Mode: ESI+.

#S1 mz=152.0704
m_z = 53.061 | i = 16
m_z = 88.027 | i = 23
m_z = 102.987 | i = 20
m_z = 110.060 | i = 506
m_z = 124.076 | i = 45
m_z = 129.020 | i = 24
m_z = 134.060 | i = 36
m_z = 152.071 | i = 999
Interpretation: Ion formula C8H10NO2+; adduct and structure open. RT = 711 s.
Annotated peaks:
- 110.060 C6H8NO+ (loss of C2H2O)
- 124.076 C7H10NO+ (loss of CO)
- 134.060 C8H8NO+ (loss of H2O)
- 152.071 C8H10NO2+ precursor

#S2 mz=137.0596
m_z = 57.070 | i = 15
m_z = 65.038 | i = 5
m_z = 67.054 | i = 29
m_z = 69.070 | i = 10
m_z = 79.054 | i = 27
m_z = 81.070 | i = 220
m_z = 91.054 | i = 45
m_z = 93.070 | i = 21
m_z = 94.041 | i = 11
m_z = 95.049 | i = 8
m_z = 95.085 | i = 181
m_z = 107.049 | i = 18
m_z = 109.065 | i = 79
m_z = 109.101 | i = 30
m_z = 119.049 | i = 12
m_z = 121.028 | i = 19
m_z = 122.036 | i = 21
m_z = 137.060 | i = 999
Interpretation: Ion formula C8H9O2+; adduct and structure open. RT = 734 s.
Annotated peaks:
- 67.054 C5H7+ (loss of C3H2O2)
- 79.054 C6H7+ (loss of C2H2O2)
- 81.070 C6H9+ (loss of C2O2)
- 91.054 C7H7+ (loss of CH2O2)
- 93.070 C7H9+ (loss of CO2)
- 107.049 C7H7O+ (loss of CH2O)
- 109.065 C7H9O+ (loss of CO)
- 119.049 C8H7O+ (loss of H2O)
- 121.028 C7H5O2+ (loss of CH4)
- 137.060 C8H9O2+ precursor

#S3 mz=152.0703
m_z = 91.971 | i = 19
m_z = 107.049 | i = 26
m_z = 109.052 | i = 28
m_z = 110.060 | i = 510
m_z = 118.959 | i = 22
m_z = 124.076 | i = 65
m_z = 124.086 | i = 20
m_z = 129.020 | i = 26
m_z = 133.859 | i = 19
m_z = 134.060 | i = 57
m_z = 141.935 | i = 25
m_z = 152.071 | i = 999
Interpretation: Ion formula C8H10NO2+; adduct and structure open. RT = 742 s.
Annotated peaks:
- 107.049 C7H7O+ (loss of CH3NO)
- 110.060 C6H8NO+ (loss of C2H2O)
- 124.076 C7H10NO+ (loss of CO)
- 134.060 C8H8NO+ (loss of H2O)
- 152.071 C8H10NO2+ precursor

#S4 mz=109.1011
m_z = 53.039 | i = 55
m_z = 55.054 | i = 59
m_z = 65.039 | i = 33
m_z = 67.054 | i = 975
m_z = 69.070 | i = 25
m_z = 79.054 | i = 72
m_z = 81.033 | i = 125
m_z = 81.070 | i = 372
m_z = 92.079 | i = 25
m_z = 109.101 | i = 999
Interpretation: Ion formula C8H13+; adduct and structure open. RT = 718 s.
Annotated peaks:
- 53.039 C4H5+ (loss of C4H8)
- 55.054 C4H7+ (loss of C4H6)
- 67.054 C5H7+ (loss of C3H6)
- 79.054 C6H7+ (loss of C2H6)
- 81.070 C6H9+ (loss of C2H4)
- 109.101 C8H13+ precursor

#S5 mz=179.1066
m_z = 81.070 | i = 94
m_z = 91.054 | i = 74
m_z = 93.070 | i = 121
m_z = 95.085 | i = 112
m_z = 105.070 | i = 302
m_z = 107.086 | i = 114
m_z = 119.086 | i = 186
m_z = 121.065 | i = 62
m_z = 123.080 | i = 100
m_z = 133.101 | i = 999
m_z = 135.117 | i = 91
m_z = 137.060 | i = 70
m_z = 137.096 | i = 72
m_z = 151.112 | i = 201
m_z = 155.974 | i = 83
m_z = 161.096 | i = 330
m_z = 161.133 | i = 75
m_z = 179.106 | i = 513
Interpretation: Ion formula C11H15O2+; adduct and structure open. RT = 741 s.
Annotated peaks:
- 81.070 C6H9+ (loss of C5H6O2)
- 91.054 C7H7+ (loss of C4H8O2)
- 93.070 C7H9+ (loss of C4H6O2)
- 95.085 C7H11+ (loss of C4H4O2)
- 105.070 C8H9+ (loss of C3H6O2)
- 107.086 C8H11+ (loss of C3H4O2)
- 119.086 C9H11+ (loss of C2H4O2)
- 121.065 C8H9O+ (loss of C3H6O)
- 123.080 C8H11O+ (loss of C3H4O)
- 133.101 C10H13+ (loss of CH2O2)
- 135.117 C10H15+ (loss of CO2)
- 137.060 C8H9O2+ (loss of C3H6)
- 137.096 C9H13O+ (loss of C2H2O)
- 151.112 C10H15O+ (loss of CO)
- 161.096 C11H13O+ (loss of H2O)
- 179.106 C11H15O2+ precursor

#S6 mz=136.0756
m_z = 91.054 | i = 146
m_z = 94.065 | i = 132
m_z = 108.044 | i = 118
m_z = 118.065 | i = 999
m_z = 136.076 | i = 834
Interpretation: Ion formula C8H10NO+; adduct and structure open. RT = 742 s.
Annotated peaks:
- 91.054 C7H7+ (loss of CH3NO)
- 94.065 C6H8N+ (loss of C2H2O)
- 108.044 C6H6NO+ (loss of C2H4)
- 118.065 C8H8N+ (loss of H2O)
- 136.076 C8H10NO+ precursor

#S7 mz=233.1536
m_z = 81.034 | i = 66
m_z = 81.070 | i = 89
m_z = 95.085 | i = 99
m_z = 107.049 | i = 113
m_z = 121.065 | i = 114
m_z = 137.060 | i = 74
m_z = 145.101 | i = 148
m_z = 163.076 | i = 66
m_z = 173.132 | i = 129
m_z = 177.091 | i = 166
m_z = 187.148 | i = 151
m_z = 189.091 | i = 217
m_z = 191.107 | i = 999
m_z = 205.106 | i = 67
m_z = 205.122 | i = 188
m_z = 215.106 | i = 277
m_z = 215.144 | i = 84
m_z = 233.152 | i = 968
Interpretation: Ion formula C15H21O2+; adduct and structure open. RT = 736 s.
Annotated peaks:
- 81.034 C5H5O+ (loss of C10H16O)
- 81.070 C6H9+ (loss of C9H12O2)
- 95.085 C7H11+ (loss of C8H10O2)
- 107.049 C7H7O+ (loss of C8H14O)
- 121.065 C8H9O+ (loss of C7H12O)
- 137.060 C8H9O2+ (loss of C7H12)
- 145.101 C11H13+ (loss of C4H8O2)
- 163.076 C10H11O2+ (loss of C5H10)
- 173.132 C13H17+ (loss of C2H4O2)
- 177.091 C11H13O2+ (loss of C4H8)
- 187.148 C14H19+ (loss of CH2O2)
- 189.091 C12H13O2+ (loss of C3H8)
- 191.107 C12H15O2+ (loss of C3H6)
- 205.122 C13H17O2+ (loss of C2H4)
- 215.144 C15H19O+ (loss of H2O)
- 233.152 C15H21O2+ precursor

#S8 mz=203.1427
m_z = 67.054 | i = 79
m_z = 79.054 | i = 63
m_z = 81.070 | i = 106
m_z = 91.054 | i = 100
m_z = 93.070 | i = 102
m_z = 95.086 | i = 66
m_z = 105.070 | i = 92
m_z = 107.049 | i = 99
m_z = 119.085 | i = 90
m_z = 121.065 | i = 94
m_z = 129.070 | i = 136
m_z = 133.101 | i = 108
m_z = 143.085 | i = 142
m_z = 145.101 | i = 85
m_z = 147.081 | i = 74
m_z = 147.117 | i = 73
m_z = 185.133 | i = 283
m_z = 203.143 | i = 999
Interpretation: Ion formula C14H19O+; adduct and structure open. RT = 750 s.
Annotated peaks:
- 67.054 C5H7+ (loss of C9H12O)
- 79.054 C6H7+ (loss of C8H12O)
- 81.070 C6H9+ (loss of C8H10O)
- 91.054 C7H7+ (loss of C7H12O)
- 93.070 C7H9+ (loss of C7H10O)
- 95.086 C7H11+ (loss of C7H8O)
- 105.070 C8H9+ (loss of C6H10O)
- 107.049 C7H7O+ (loss of C7H12)
- 119.085 C9H11+ (loss of C5H8O)
- 121.065 C8H9O+ (loss of C6H10)
- 129.070 C10H9+ (loss of C4H10O)
- 133.101 C10H13+ (loss of C4H6O)
- 143.085 C11H11+ (loss of C3H8O)
- 145.101 C11H13+ (loss of C3H6O)
- 147.081 C10H11O+ (loss of C4H8)
- 147.117 C11H15+ (loss of C3H4O)
- 185.133 C14H17+ (loss of H2O)
- 203.143 C14H19O+ precursor

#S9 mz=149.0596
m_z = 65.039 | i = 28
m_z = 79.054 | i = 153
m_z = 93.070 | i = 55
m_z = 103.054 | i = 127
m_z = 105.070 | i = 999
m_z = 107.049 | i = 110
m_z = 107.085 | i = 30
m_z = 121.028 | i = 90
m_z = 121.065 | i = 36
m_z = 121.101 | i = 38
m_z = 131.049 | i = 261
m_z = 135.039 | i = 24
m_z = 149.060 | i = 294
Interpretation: Ion formula C9H9O2+; adduct and structure open. RT = 727 s.
Annotated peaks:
- 79.054 C6H7+ (loss of C3H2O2)
- 93.070 C7H9+ (loss of C2O2)
- 103.054 C8H7+ (loss of CH2O2)
- 105.070 C8H9+ (loss of CO2)
- 107.049 C7H7O+ (loss of C2H2O)
- 121.028 C7H5O2+ (loss of C2H4)
- 131.049 C9H7O+ (loss of H2O)
- 149.060 C9H9O2+ precursor

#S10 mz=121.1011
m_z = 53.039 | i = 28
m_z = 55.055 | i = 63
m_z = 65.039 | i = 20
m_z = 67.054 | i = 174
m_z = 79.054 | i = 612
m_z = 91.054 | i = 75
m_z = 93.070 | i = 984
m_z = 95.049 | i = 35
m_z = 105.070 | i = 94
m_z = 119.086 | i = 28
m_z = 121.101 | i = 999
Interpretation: Ion formula C9H13+; adduct and structure open. RT = 722 s.
Annotated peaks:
- 55.055 C4H7+ (loss of C5H6)
- 67.054 C5H7+ (loss of C4H6)
- 79.054 C6H7+ (loss of C3H6)
- 91.054 C7H7+ (loss of C2H6)
- 93.070 C7H9+ (loss of C2H4)
- 105.070 C8H9+ (loss of CH4)
- 121.101 C9H13+ precursor

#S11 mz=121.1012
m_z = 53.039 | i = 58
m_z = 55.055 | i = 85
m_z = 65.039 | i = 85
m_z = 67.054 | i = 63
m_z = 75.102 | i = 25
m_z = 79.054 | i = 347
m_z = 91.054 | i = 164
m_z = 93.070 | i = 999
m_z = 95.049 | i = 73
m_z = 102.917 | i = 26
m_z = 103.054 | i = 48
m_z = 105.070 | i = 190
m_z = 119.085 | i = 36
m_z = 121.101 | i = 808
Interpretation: Ion formula C9H13+; adduct and structure open. RT = 715 s.
Annotated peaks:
- 53.039 C4H5+ (loss of C5H8)
- 55.055 C4H7+ (loss of C5H6)
- 65.039 C5H5+ (loss of C4H8)
- 67.054 C5H7+ (loss of C4H6)
- 79.054 C6H7+ (loss of C3H6)
- 91.054 C7H7+ (loss of C2H6)
- 93.070 C7H9+ (loss of C2H4)
- 105.070 C8H9+ (loss of CH4)
- 121.101 C9H13+ precursor

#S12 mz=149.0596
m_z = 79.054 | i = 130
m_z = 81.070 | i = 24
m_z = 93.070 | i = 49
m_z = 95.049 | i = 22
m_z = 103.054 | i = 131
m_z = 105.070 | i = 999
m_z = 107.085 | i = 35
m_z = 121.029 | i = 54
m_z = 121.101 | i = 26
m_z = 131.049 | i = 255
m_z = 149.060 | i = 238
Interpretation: Ion formula C9H9O2+; adduct and structure open. RT = 737 s.
Annotated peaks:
- 79.054 C6H7+ (loss of C3H2O2)
- 93.070 C7H9+ (loss of C2O2)
- 103.054 C8H7+ (loss of CH2O2)
- 105.070 C8H9+ (loss of CO2)
- 121.029 C7H5O2+ (loss of C2H4)
- 131.049 C9H7O+ (loss of H2O)
- 149.060 C9H9O2+ precursor

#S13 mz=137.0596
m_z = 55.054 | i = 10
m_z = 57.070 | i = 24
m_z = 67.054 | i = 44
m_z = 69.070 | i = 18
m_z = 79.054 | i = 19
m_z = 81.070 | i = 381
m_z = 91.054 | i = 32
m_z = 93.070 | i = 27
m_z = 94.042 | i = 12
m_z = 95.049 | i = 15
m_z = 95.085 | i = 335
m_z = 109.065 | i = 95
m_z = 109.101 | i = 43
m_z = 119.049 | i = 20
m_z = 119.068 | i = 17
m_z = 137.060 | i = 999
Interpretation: Ion formula C8H9O2+; adduct and structure open. RT = 748 s.
Annotated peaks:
- 67.054 C5H7+ (loss of C3H2O2)
- 79.054 C6H7+ (loss of C2H2O2)
- 81.070 C6H9+ (loss of C2O2)
- 91.054 C7H7+ (loss of CH2O2)
- 93.070 C7H9+ (loss of CO2)
- 109.065 C7H9O+ (loss of CO)
- 119.049 C8H7O+ (loss of H2O)
- 137.060 C8H9O2+ precursor

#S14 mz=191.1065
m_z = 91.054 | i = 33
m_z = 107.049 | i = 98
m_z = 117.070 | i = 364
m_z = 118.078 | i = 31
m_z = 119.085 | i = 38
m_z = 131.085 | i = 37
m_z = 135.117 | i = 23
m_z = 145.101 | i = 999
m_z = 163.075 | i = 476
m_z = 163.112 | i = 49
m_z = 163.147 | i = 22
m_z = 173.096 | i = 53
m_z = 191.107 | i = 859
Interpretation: Ion formula C12H15O2+; adduct and structure open. Possibly formed in the source. RT = 734 s.
Annotated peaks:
- 107.049 C7H7O+ (loss of C5H8O)
- 117.070 C9H9+ (loss of C3H6O2)
- 145.101 C11H13+ (loss of CH2O2)
- 163.075 C10H11O2+ (loss of C2H4)
- 163.112 C11H15O+ (loss of CO)
- 173.096 C12H13O+ (loss of H2O)
- 191.107 C12H15O2+ precursor

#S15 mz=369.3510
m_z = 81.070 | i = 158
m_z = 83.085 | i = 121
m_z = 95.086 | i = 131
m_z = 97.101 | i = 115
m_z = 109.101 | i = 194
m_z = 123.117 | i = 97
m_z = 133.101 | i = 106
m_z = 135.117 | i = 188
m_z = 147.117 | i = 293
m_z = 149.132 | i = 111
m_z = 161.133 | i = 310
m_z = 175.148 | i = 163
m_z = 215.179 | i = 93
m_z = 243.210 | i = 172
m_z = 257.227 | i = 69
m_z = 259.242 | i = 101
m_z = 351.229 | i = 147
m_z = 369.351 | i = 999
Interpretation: Ion formula C27H45+; adduct and structure open. Likely class: Steroids and steroid derivatives. RT = 730 s.
Annotated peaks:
- 81.070 C6H9+
- 83.085 C6H11+
- 95.086 C7H11+
- 97.101 C7H13+
- 109.101 C8H13+
- 123.117 C9H15+
- 133.101 C10H13+
- 135.117 C10H15+
- 147.117 C11H15+
- 149.132 C11H17+
- 161.133 C12H17+
- 175.148 C13H19+ (loss of C14H26)
- 215.179 C16H23+ (loss of C11H22)
- 243.210 C18H27+ (loss of C9H18)
- 259.242 C19H31+ (loss of C8H14)
- 369.351 C27H45+ precursor

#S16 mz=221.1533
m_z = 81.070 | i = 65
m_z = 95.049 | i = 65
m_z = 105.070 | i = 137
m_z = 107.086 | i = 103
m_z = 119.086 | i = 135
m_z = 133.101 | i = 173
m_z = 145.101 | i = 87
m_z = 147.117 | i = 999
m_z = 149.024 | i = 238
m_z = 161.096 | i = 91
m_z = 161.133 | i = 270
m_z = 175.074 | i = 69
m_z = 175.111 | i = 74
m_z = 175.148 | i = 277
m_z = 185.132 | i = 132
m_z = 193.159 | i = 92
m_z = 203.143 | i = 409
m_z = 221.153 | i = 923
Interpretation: Ion formula C14H21O2+; adduct and structure open. RT = 746 s.
Annotated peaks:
- 81.070 C6H9+ (loss of C8H12O2)
- 95.049 C6H7O+ (loss of C8H14O)
- 105.070 C8H9+ (loss of C6H12O2)
- 107.086 C8H11+ (loss of C6H10O2)
- 119.086 C9H11+ (loss of C5H10O2)
- 133.101 C10H13+ (loss of C4H8O2)
- 145.101 C11H13+ (loss of C3H8O2)
- 147.117 C11H15+ (loss of C3H6O2)
- 161.096 C11H13O+ (loss of C3H8O)
- 161.133 C12H17+ (loss of C2H4O2)
- 175.111 C12H15O+ (loss of C2H6O)
- 175.148 C13H19+ (loss of CH2O2)
- 185.132 C14H17+ (loss of 2 H2O)
- 193.159 C13H21O+ (loss of CO)
- 203.143 C14H19O+ (loss of H2O)
- 221.153 C14H21O2+ precursor

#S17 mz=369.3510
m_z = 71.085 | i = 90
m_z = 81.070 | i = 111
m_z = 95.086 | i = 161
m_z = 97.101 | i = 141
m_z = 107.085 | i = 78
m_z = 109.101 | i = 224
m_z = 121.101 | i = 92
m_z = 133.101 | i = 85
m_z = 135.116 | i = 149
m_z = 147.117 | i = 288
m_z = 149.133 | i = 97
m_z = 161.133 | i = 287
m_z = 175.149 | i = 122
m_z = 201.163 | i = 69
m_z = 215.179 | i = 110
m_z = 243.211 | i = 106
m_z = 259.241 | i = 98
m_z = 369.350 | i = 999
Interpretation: Ion formula C27H45+; adduct and structure open. Likely class: Steroids and steroid derivatives. RT = 749 s.
Annotated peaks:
- 71.085 C5H11+
- 81.070 C6H9+
- 95.086 C7H11+
- 97.101 C7H13+
- 107.085 C8H11+
- 109.101 C8H13+
- 121.101 C9H13+
- 133.101 C10H13+
- 135.116 C10H15+
- 147.117 C11H15+
- 149.133 C11H17+
- 161.133 C12H17+
- 175.149 C13H19+ (loss of C14H26)
- 201.163 C15H21+ (loss of C12H24)
- 215.179 C16H23+ (loss of C11H22)
- 243.211 C18H27+ (loss of C9H18)
- 259.241 C19H31+ (loss of C8H14)
- 369.350 C27H45+ precursor

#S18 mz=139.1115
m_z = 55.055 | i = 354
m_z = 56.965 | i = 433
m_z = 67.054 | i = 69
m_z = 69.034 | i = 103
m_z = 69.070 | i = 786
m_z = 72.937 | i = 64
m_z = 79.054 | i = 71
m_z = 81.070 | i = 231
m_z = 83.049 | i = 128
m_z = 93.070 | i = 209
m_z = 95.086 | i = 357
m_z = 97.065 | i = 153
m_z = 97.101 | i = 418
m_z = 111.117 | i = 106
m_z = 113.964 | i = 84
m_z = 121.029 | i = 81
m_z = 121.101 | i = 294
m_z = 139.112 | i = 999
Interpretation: Ion formula C9H15O+; adduct and structure open. RT = 712 s.
Annotated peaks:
- 55.055 C4H7+ (loss of C5H8O)
- 67.054 C5H7+ (loss of C4H8O)
- 69.034 C4H5O+ (loss of C5H10)
- 69.070 C5H9+ (loss of C4H6O)
- 79.054 C6H7+ (loss of C3H8O)
- 81.070 C6H9+ (loss of C3H6O)
- 83.049 C5H7O+ (loss of C4H8)
- 93.070 C7H9+ (loss of C2H6O)
- 95.086 C7H11+ (loss of C2H4O)
- 97.065 C6H9O+ (loss of C3H6)
- 97.101 C7H13+ (loss of C2H2O)
- 111.117 C8H15+ (loss of CO)
- 121.101 C9H13+ (loss of H2O)
- 139.112 C9H15O+ precursor
Candidates, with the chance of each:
- 0.10 Trans,cis-2,6-Nonadienal, CCC=CCCC=CC=O as [M+H]+
- 0.05 4-Hydroxynonenal, CCCCCC(O)C=CC=O as [M+H-H2O]+
- 0.03 2-prop-2-enylcyclohexan-1-one, C=CCC1CCCCC1=O as [M+H]+
- 0.82 something else

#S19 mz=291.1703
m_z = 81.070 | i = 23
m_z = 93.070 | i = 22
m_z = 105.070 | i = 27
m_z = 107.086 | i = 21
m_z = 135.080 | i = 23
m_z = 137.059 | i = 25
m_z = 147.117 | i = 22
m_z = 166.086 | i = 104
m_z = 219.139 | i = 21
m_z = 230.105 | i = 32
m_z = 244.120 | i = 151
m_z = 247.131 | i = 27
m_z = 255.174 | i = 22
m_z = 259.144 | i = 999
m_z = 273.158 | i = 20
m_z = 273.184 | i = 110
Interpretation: Tentative composition C16H23N2O3+. RT = 721 s.
Annotated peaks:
- 166.086 C9H12NO2+ (loss of C7H11NO)
- 244.120 C14H16N2O2+•
- 259.144 C15H19N2O2+ (loss of CH4O)

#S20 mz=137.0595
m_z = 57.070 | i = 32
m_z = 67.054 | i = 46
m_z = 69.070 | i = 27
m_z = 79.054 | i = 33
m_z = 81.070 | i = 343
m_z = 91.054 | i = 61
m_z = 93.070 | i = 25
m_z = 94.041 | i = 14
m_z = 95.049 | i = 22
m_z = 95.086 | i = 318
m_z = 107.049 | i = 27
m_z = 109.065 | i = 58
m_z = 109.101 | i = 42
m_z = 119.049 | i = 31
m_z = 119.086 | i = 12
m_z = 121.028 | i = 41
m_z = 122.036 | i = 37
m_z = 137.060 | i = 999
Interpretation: Ion formula C8H9O2+; adduct and structure open. RT = 714 s.
Annotated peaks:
- 67.054 C5H7+ (loss of C3H2O2)
- 79.054 C6H7+ (loss of C2H2O2)
- 81.070 C6H9+ (loss of C2O2)
- 91.054 C7H7+ (loss of CH2O2)
- 93.070 C7H9+ (loss of CO2)
- 95.049 C6H7O+ (loss of C2H2O)
- 107.049 C7H7O+ (loss of CH2O)
- 109.065 C7H9O+ (loss of CO)
- 119.049 C8H7O+ (loss of H2O)
- 121.028 C7H5O2+ (loss of CH4)
- 122.036 C7H6O2+•
- 137.060 C8H9O2+ precursor

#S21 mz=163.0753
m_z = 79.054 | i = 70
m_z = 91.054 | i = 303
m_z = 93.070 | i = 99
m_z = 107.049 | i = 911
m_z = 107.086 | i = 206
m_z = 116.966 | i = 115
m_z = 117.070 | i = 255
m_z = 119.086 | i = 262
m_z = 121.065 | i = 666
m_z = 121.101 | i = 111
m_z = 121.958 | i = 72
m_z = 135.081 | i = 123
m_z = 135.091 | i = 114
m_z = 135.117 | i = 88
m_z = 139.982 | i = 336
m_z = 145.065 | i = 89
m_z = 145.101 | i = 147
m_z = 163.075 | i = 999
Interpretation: Ion formula C10H11O2+; adduct and structure open. Possibly formed in the source. RT = 734 s.
Annotated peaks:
- 79.054 C6H7+ (loss of C4H4O2)
- 91.054 C7H7+ (loss of C3H4O2)
- 93.070 C7H9+ (loss of C3H2O2)
- 107.049 C7H7O+ (loss of C3H4O)
- 107.086 C8H11+ (loss of C2O2)
- 117.070 C9H9+ (loss of CH2O2)
- 119.086 C9H11+ (loss of CO2)
- 121.065 C8H9O+ (loss of C2H2O)
- 135.081 C9H11O+ (loss of CO)
- 145.065 C10H9O+ (loss of H2O)
- 163.075 C10H11O2+ precursor

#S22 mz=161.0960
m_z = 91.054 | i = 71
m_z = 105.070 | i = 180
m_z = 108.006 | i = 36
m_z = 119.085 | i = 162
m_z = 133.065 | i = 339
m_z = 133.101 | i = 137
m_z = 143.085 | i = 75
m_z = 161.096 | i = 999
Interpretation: Ion formula C11H13O+; adduct and structure open. RT = 720 s.
Annotated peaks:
- 91.054 C7H7+ (loss of C4H6O)
- 105.070 C8H9+ (loss of C3H4O)
- 119.085 C9H11+ (loss of C2H2O)
- 133.065 C9H9O+ (loss of C2H4)
- 133.101 C10H13+ (loss of CO)
- 143.085 C11H11+ (loss of H2O)
- 161.096 C11H13O+ precursor

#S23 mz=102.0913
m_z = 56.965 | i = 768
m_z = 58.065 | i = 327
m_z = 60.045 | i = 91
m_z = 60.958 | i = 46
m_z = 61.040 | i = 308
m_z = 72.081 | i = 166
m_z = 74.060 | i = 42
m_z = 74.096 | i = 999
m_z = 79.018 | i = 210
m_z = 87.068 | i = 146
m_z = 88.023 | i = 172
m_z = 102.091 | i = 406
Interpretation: Ion formula C5H12NO+; adduct and structure open. RT = 734 s.
Annotated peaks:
- 58.065 C3H8N+ (loss of C2H4O)
- 60.045 C2H6NO+ (loss of C3H6)
- 72.081 C4H10N+ (loss of CH2O)
- 74.060 C3H8NO+ (loss of C2H4)
- 74.096 C4H12N+ (loss of CO)
- 102.091 C5H12NO+ precursor

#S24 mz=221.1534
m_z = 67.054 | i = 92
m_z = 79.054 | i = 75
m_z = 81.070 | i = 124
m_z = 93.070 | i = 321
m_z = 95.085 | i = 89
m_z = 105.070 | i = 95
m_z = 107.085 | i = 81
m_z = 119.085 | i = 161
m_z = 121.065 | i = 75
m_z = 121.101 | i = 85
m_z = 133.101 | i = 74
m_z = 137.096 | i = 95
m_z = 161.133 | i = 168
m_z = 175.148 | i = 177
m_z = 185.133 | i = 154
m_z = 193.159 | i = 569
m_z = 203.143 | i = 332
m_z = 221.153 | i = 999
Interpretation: Ion formula C14H21O2+; adduct and structure open. RT = 735 s.
Annotated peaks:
- 67.054 C5H7+ (loss of C9H14O2)
- 79.054 C6H7+ (loss of C8H14O2)
- 81.070 C6H9+ (loss of C8H12O2)
- 93.070 C7H9+ (loss of C7H12O2)
- 95.085 C7H11+ (loss of C7H10O2)
- 105.070 C8H9+ (loss of C6H12O2)
- 107.085 C8H11+ (loss of C6H10O2)
- 119.085 C9H11+ (loss of C5H10O2)
- 121.065 C8H9O+ (loss of C6H12O)
- 121.101 C9H13+ (loss of C5H8O2)
- 133.101 C10H13+ (loss of C4H8O2)
- 137.096 C9H13O+ (loss of C5H8O)
- 161.133 C12H17+ (loss of C2H4O2)
- 175.148 C13H19+ (loss of CH2O2)
- 185.133 C14H17+ (loss of 2 H2O)
- 193.159 C13H21O+ (loss of CO)
- 203.143 C14H19O+ (loss of H2O)
- 221.153 C14H21O2+ precursor

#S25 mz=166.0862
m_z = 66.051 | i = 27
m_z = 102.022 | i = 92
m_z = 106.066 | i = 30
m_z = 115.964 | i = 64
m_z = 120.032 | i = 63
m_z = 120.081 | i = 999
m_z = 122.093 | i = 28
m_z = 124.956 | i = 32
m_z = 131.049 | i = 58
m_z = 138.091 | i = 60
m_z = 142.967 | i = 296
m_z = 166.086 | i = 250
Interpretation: Ion formula C9H12NO2+; adduct and structure open. Likely class: Carboxylic acids and derivatives. Possibly formed in the source. RT = 733 s.
Annotated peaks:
- 120.081 C8H10N+ (loss of CH2O2)
- 131.049 C9H7O+ (loss of H2O + NH3)
- 138.091 C8H12NO+ (loss of CO)
- 166.086 C9H12NO2+ precursor

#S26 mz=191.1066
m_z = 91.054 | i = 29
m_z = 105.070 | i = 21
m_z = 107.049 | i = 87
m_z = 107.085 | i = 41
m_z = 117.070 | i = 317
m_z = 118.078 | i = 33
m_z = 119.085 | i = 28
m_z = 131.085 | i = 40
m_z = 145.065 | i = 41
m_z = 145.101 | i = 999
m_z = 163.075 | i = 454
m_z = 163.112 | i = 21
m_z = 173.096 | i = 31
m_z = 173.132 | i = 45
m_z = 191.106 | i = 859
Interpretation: Ion formula C12H15O2+; adduct and structure open. Possibly formed in the source. RT = 741 s.
Annotated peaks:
- 107.049 C7H7O+ (loss of C5H8O)
- 107.085 C8H11+ (loss of C4H4O2)
- 117.070 C9H9+ (loss of C3H6O2)
- 131.085 C10H11+ (loss of C2H4O2)
- 145.065 C10H9O+ (loss of C2H6O)
- 145.101 C11H13+ (loss of CH2O2)
- 163.075 C10H11O2+ (loss of C2H4)
- 191.106 C12H15O2+ precursor

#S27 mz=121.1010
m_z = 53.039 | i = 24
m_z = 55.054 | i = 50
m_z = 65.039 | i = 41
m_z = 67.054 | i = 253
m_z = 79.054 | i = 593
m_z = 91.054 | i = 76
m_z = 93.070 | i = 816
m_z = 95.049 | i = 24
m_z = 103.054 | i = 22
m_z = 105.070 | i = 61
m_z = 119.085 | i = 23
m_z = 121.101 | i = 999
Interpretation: Ion formula C9H13+; adduct and structure open. RT = 749 s.
Annotated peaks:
- 55.054 C4H7+ (loss of C5H6)
- 65.039 C5H5+ (loss of C4H8)
- 67.054 C5H7+ (loss of C4H6)
- 79.054 C6H7+ (loss of C3H6)
- 91.054 C7H7+ (loss of C2H6)
- 93.070 C7H9+ (loss of C2H4)
- 105.070 C8H9+ (loss of CH4)
- 121.101 C9H13+ precursor

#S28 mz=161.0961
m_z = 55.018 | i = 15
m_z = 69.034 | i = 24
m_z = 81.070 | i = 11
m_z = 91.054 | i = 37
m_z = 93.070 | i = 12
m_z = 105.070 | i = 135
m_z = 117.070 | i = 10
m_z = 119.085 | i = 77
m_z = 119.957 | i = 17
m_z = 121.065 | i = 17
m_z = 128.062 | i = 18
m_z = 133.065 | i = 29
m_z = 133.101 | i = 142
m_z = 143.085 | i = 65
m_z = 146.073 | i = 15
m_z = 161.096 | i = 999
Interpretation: Ion formula C11H13O+; adduct and structure open. RT = 742 s.
Annotated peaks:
- 55.018 C3H3O+ (loss of C8H10)
- 69.034 C4H5O+ (loss of C7H8)
- 81.070 C6H9+ (loss of C5H4O)
- 91.054 C7H7+ (loss of C4H6O)
- 93.070 C7H9+ (loss of C4H4O)
- 105.070 C8H9+ (loss of C3H4O)
- 117.070 C9H9+ (loss of C2H4O)
- 119.085 C9H11+ (loss of C2H2O)
- 121.065 C8H9O+ (loss of C3H4)
- 128.062 C10H8+•
- 133.065 C9H9O+ (loss of C2H4)
- 133.101 C10H13+ (loss of CO)
- 143.085 C11H11+ (loss of H2O)
- 146.073 C10H10O+•
- 161.096 C11H13O+ precursor

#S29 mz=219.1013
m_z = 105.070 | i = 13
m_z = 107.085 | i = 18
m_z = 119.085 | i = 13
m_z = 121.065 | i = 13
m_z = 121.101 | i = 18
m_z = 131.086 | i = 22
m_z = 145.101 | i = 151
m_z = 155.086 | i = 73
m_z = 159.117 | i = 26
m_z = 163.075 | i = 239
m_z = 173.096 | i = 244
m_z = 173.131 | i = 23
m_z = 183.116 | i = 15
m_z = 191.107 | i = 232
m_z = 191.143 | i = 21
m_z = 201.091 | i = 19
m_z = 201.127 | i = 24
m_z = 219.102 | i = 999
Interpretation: Ion formula C13H15O3+; adduct and structure open. Likely class: Phenylpropanoic acids. RT = 743 s.
Annotated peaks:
- 105.070 C8H9+ (loss of C5H6O3)
- 107.085 C8H11+ (loss of C5H4O3)
- 119.085 C9H11+ (loss of C4H4O3)
- 121.065 C8H9O+ (loss of C5H6O2)
- 121.101 C9H13+ (loss of C4H2O3)
- 131.086 C10H11+ (loss of C3H4O3)
- 145.101 C11H13+ (loss of C2H2O3)
- 155.086 C12H11+ (loss of CH2O2 + H2O)
- 163.075 C10H11O2+ (loss of C3H4O)
- 173.096 C12H13O+ (loss of CH2O2)
- 191.107 C12H15O2+ (loss of CO)
- 201.091 C13H13O2+ (loss of H2O)
- 219.102 C13H15O3+ precursor
Candidates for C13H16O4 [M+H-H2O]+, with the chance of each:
- 0.30 Ibuprofen carboxy acid, CC(Cc1ccc(C(C)C(=O)O)cc1)C(=O)O
- 0.70 something else

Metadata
Organism or sample type: Homo sapiens
Preparation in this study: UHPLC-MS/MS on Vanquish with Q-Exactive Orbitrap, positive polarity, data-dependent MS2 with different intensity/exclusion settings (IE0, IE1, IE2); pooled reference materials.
Material: stool
Extract: wet
Treatment: omnivore diet
Method: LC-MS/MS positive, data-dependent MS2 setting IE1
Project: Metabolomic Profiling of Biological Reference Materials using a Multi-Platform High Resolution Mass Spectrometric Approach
Keywords: Metabolomics, Biofluid
